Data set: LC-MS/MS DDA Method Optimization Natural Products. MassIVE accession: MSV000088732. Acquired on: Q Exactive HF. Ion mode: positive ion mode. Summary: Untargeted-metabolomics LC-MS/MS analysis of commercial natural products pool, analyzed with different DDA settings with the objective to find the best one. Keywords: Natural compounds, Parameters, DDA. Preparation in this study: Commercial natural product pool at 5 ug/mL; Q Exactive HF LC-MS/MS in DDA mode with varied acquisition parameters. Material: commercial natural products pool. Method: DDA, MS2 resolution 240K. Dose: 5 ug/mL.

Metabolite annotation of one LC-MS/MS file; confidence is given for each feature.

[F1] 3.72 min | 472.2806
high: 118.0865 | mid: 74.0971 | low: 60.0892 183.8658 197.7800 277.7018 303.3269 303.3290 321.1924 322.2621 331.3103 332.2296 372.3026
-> Not annotated.

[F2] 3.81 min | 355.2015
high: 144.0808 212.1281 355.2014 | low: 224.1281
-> Neutral formula C21H26N2O3 ([M+H]+); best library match Yohimbine, SMILES C1(C(=O)OC)C(O)CCC2CN3CCc4c([nH]c5ccccc45)C3CC21. Stereochemistry is not determined.
Assigned peaks: 355.2014 C21H27N2O3+ precursor; 224.1281 C12H18NO3+; 212.1281 C11H18NO3+; 144.0808 C10H10N+

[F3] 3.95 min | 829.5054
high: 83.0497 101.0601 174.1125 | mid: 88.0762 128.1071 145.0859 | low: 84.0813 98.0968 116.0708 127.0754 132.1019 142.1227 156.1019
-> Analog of Spiramycin (COC1C(O)CC(=O)OC(C)CC=CC=CC(OC2CCC(N(C)C)C(C)O2)C(C)CC(CC=O)C1OC1OC(C)C(OC2CC(C)(O)C(O)C(C)O2)C(N(C)C)C1O); mass difference -14.0157, -CH2. 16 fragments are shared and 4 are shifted. Likely C42H72N2O14, observed as [M+H]+. Most simply one CH2 fewer (demethylated form or lower homolog), position undetermined. The formula is firmer than the structure.
Assigned peaks: 174.1125 C8H16NO3+; 156.1019 C8H14NO2+; 145.0859 C7H13O3+; 142.1227 C8H16NO+; 132.1019 C6H14NO2+; 128.1071 C7H14NO+; 127.0754 C7H11O2+; 116.0708 C5H10NO2+; 101.0601 C5H9O2+; 98.0968 C6H12N+; 88.0762 C4H10NO+; 84.0813 C5H10N+; 83.0497 C5H7O+

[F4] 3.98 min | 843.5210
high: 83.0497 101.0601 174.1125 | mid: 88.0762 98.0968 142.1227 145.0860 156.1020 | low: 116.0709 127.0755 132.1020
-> Neutral formula C43H74N2O14 ([M+H]+); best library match Spiramycin, SMILES COC1C(O)CC(=O)OC(C)CC=CC=CC(OC2CCC(N(C)C)C(C)O2)C(C)CC(CC=O)C1OC1OC(C)C(OC2CC(C)(O)C(O)C(C)O2)C(N(C)C)C1O.
Assigned peaks: 174.1125 C8H16NO3+; 156.1020 C8H14NO2+; 145.0860 C7H13O3+; 142.1227 C8H16NO+; 132.1020 C6H14NO2+; 127.0755 C7H11O2+; 116.0709 C5H10NO2+; 101.0601 C5H9O2+; 98.0968 C6H12N+; 88.0762 C4H10NO+; 83.0497 C5H7O+

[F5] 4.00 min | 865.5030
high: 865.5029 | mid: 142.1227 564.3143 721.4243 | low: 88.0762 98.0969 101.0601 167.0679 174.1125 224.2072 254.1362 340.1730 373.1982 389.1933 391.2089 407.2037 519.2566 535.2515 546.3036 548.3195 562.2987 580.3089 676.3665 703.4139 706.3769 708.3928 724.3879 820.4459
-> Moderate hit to Spiramycin, C1(OC2CCC(N(C)C)C(C)O2)C=CC=CCC(C)OC(=O)CC(O)C(OC)C(OC2OC(C)C(OC3CC(C)(O)C(O)C(C)O3)C(N(C)C)C2O)C(CC=O)CC1C; C43H74N2O14 as [M+Na]+. The formula is firmer than the structure.
Assigned peaks: 865.5029 C43H74N2NaO14+ precursor; 820.4459 C41H67NNaO14+ loss of C2H7N; 721.4243 C36H62N2NaO11+; 708.3928 C35H59NNaO12+; 703.4139 C36H60N2NaO10+; 580.3089 C28H47NNaO10+; 564.3143 C28H47NNaO9+; 562.2987 C28H45NNaO9+; 548.3195 C28H47NNaO8+; 389.1933 C20H30NaO6+; 254.1362 C11H21NNaO4+; 174.1125 C8H16NO3+; 142.1227 C8H16NO+; 101.0601 C5H9O2+; 98.0969 C6H12N+; 88.0762 C4H10NO+
